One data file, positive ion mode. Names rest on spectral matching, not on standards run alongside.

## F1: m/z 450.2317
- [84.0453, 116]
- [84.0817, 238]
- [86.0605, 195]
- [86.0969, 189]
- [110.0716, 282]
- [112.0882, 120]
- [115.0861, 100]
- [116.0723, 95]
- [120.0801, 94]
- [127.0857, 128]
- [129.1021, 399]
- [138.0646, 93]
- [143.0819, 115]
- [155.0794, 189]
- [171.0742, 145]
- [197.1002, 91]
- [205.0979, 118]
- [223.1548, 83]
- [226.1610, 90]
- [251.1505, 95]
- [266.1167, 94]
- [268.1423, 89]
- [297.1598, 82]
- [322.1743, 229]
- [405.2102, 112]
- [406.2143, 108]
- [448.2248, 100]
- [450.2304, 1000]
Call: Ion C19H33N5NaO6+, likely [M+Na]+ of C19H33N5O6; structure open. Another ion of the same compound would help confirm this. RT = 2.3 min.
Peak formulas, by exact mass: 84.0453: C4H6NO+; 84.0817: C5H10N+; 86.0605: C4H8NO+; 86.0969: C5H12N+; 110.0716: C5H8N3+; 115.0861: C5H11N2O+; 120.0801: C8H10N+; 127.0857: C6H11N2O+; 129.1021: C6H13N2O+; 138.0646: C4H9N3NaO+; 143.0819: C6H11N2O2+; 155.0794: C5H12N2NaO2+; 171.0742: C5H12N2NaO3+; 197.1002: C6H14N4NaO2+; 266.1167: C17H16NO2+; 268.1423: C14H19N3NaO+; 297.1598: C18H21N2O2+; 405.2102: C18H30N4NaO5+

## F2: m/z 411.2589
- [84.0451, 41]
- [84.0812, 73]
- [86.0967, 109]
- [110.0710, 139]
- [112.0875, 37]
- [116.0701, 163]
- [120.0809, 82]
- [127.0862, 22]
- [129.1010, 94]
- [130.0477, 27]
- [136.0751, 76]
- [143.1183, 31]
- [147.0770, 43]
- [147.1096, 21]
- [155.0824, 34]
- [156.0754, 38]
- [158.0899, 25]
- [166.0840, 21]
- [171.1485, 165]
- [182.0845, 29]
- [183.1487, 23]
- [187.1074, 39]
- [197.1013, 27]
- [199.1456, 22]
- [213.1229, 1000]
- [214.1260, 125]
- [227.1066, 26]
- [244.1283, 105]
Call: Ion C20H35N4O5+, likely [M+H]+ of C20H34N4O5; structure open. Likely class: Polypeptides. RT = 2.4 min.
Peak formulas, by exact mass: 84.0451: C4H6NO+; 84.0812: C5H10N+; 86.0967: C5H12N+; 110.0710: C5H8N3+; 116.0701: C5H10NO2+; 120.0809: C8H10N+; 136.0751: C8H10NO+; 147.0770: C5H11N2O3+; 171.1485: C9H19N2O+; 213.1229: C10H17N2O3+; 244.1283: C10H18N3O4+
Ranked candidates for C20H34N4O5 [M+H]+: 0.48 CC(C)C(N)C(=O)NC(C(=O)N1CCCC1C(=O)N1CCCC1C(=O)O)C(C)C; 0.52 none of these

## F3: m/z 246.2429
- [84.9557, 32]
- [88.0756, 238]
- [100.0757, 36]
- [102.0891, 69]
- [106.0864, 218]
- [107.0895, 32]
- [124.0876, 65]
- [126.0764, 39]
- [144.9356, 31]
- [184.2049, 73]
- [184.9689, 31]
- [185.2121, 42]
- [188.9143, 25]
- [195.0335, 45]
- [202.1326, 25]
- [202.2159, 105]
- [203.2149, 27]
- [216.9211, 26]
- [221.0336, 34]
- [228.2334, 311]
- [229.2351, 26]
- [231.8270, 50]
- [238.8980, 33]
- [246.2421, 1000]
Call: Composition C14H32NO2+; not identified further. RT = 3.6 min.
Peak formulas, by exact mass: 184.2049: C12H26N+; 202.2159: C12H28NO+; 228.2334: C14H30NO+; 246.2421: C14H32NO2+ precursor

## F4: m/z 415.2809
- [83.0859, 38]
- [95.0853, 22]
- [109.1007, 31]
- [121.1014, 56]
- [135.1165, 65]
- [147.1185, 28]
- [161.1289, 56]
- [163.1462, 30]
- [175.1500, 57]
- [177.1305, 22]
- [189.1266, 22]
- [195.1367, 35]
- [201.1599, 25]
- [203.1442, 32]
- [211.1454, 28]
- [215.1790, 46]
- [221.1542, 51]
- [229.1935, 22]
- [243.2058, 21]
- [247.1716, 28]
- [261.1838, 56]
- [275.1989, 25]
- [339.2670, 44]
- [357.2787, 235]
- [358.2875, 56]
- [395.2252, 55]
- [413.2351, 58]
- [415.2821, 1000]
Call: C24H40O4, [M+Na]+: Deoxycholic acid or an isomer (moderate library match). CC(CCC(=O)O)C1CCC2C3CCC4CC(O)CCC4(C)C3CC(O)C12C Alternative with the same formula: Isodeoxycholic acid (CC(CCC(=O)O)C1CCC2C3C(O)CC4CCCCC4(C)C3CC(O)C12C). RT = 5.8 min.
Peak formulas, by exact mass: 95.0853: C7H11+; 109.1007: C8H13+; 121.1014: C9H13+; 135.1165: C10H15+; 195.1367: C10H20NaO2+; 215.1790: C16H23+; 221.1542: C14H21O2+; 357.2787: C24H37O2+; 358.2875: C24H38O2+•; 415.2821: C24H40NaO4+ precursor

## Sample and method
Instrument: maXis
Run type: medium control
Medium: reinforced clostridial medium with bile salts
Extract: methanol
Method: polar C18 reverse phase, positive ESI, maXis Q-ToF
Strain: Propionibacterium acnes HL110PA4
Time: 72 h anaerobic incubation
Data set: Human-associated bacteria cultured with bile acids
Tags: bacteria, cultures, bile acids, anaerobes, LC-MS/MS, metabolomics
